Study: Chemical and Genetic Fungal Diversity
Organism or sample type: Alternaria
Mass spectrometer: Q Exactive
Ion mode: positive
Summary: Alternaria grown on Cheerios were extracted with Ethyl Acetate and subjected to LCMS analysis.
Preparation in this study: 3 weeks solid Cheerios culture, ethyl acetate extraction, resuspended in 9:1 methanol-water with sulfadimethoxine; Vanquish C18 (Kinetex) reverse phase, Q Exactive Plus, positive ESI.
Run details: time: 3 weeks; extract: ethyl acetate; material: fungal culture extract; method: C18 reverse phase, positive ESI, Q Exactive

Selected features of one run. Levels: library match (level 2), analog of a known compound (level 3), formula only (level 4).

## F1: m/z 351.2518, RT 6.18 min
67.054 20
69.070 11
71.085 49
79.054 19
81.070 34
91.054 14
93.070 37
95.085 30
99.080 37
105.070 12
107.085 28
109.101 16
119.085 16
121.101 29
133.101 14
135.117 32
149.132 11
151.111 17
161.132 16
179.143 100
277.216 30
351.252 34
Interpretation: The ion is C21H35O4+.

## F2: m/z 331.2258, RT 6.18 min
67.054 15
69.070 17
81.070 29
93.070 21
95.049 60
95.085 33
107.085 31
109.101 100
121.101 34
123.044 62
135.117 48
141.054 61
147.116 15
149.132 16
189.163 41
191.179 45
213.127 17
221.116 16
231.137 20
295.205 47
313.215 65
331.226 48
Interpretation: The ion is C21H31O3+. Class: Prenol lipids.

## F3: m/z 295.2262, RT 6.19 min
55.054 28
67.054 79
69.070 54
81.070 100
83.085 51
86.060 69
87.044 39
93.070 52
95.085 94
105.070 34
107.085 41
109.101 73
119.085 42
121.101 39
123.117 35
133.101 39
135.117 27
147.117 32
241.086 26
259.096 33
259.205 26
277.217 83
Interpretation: The ion is C18H31O3+.

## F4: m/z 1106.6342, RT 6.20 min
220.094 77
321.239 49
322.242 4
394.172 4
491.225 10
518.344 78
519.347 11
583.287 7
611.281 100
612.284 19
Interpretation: Unassigned.

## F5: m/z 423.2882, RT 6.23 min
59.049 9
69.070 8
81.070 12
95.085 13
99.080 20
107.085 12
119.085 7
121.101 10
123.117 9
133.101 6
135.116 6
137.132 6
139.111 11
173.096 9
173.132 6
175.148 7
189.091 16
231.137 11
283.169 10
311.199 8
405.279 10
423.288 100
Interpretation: Tentative composition C28H39O3+.

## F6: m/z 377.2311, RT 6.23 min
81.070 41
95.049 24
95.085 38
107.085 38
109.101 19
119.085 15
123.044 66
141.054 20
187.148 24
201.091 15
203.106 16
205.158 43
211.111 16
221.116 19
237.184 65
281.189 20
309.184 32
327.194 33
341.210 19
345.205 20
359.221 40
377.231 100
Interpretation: Fragments: 237.184 C15H25O2+, 205.158 C14H21O+, 123.044 C7H7O2+, 81.070 C6H9+. The ion is C22H33O5+. Class: Prenol lipids.

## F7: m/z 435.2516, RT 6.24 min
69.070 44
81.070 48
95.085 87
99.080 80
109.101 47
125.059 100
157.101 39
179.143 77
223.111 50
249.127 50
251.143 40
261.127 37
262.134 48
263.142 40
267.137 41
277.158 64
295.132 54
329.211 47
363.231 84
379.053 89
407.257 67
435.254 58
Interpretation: The ion is C28H35O4+.

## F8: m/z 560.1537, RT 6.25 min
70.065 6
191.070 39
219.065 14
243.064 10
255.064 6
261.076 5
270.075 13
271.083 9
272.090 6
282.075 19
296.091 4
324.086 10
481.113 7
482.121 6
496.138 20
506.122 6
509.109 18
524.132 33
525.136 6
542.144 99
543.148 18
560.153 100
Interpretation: Peaks explained: 542.144 C30H24NO9+, 524.132 C30H22NO8+, 191.070 C11H11O3+. The ion is C30H26NO10+. Class: Benzoxazines.

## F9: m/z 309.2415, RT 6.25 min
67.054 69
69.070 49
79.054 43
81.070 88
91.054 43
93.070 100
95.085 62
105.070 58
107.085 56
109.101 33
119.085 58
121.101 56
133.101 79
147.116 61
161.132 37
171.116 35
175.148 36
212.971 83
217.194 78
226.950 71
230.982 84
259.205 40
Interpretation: The ion is C19H33O3+.

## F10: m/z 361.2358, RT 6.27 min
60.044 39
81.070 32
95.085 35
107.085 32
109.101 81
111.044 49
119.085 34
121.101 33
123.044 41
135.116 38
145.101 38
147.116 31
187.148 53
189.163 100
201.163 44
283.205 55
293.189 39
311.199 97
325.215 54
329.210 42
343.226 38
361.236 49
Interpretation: The ion is C22H33O4+. Class: Prenol lipids.

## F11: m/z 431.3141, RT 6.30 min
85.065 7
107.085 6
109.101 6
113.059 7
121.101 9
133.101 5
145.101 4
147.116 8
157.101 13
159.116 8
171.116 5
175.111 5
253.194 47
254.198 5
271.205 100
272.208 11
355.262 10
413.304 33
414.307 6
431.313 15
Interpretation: Fragment formulas: 271.205 C19H27O+, 253.194 C19H25+, 157.101 C12H13+, 121.101 C9H13+. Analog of diosgenin (CC1CCC2(OC1)OC1CC3C4CC=C5CC(O)CCC5(C)C4CCC3(C)C1C2C); mass difference +15.9949, +O. Formula C27H42O4, [M+H]+. Treat the relationship as a lead only.

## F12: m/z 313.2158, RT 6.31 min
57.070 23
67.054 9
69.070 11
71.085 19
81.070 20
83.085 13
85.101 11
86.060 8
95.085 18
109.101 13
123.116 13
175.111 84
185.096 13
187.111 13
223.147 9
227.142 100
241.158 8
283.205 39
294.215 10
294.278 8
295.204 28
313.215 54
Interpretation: The ion is C21H29O2+.

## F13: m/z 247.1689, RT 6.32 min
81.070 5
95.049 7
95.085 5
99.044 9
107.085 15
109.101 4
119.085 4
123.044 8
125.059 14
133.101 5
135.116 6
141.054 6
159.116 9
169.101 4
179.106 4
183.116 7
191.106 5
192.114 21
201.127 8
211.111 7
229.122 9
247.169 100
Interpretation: Likely formula C16H22O2 ([M+H]+, ion C16H23O2+).

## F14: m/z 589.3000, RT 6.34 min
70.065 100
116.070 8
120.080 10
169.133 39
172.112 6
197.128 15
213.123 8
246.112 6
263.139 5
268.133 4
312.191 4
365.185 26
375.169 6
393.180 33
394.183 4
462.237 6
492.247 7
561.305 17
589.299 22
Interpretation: Fragment formulas: 393.180 C23H25N2O4+, 169.133 C9H17N2O+, 70.065 C4H8N+. Likely formula C33H40N4O6 ([M+H]+, ion C33H41N4O6+). Class: Peptidomimetics.
Possible structures for C33H40N4O6 [M+H]+ (probability): 0.21 CC(C)C1NC(=O)C2CCCN2C(=O)C(Cc2ccccc2)NC(=O)C(Cc2ccccc2)OC(=O)C2CCCN2C1=O (in silico); 0.79 none of these

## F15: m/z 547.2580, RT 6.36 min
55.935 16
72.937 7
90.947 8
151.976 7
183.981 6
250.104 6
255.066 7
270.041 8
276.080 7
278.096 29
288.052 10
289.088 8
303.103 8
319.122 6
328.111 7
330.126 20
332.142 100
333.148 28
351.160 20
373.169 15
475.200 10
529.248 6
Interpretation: Unknown.

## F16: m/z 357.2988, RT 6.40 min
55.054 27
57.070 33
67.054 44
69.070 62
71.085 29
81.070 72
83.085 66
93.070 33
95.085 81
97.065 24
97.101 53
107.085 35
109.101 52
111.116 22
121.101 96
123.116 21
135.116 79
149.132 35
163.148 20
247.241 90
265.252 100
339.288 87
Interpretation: Fragment formulas: 339.288 C21H39O3+, 265.252 C18H33O+, 247.241 C18H31+, 135.116 C10H15+, 121.101 C9H13+, 95.085 C7H11+. MG 18:1, C21H40O4, [M+H]+ (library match). The chain is known only by its carbons and double bonds. (monoacylglycerol)

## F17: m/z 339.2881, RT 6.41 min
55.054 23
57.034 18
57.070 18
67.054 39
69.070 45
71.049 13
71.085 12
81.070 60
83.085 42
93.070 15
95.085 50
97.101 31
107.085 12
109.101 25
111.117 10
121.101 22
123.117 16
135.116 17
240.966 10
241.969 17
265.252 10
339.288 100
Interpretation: The ion is C21H39O3+. Class: Glycerolipids.

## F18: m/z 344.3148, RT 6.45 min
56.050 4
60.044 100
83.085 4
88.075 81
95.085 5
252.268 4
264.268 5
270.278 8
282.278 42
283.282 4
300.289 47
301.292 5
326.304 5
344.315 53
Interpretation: Likely formula C20H41NO3 ([M+H]+, ion C20H42NO3+).
Possible structures for C20H41NO3 [M+H]+ (probability): 0.39 4-(hydroxymethyl)-2-methyl-6-tetradecyl-1,3-oxazinan-5-ol, CCCCCCCCCCCCCCC1OC(C)NC(CO)C1O; 0.61 none of these

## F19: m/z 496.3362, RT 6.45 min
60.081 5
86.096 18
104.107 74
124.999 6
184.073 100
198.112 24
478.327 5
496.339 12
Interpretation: Main product ions: 198.112 C10H16NO3+, 184.073 C5H15NO4P+, 104.107 C5H14NO+. lysophosphatidylcholine; LPC 16:0; C24H50NO7P; [M+H]+.

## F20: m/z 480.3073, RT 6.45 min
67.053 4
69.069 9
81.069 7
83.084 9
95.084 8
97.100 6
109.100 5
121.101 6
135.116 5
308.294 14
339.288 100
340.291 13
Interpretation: Level 3: LPE 18:1 | C23H46NO7P | [M+H]+.
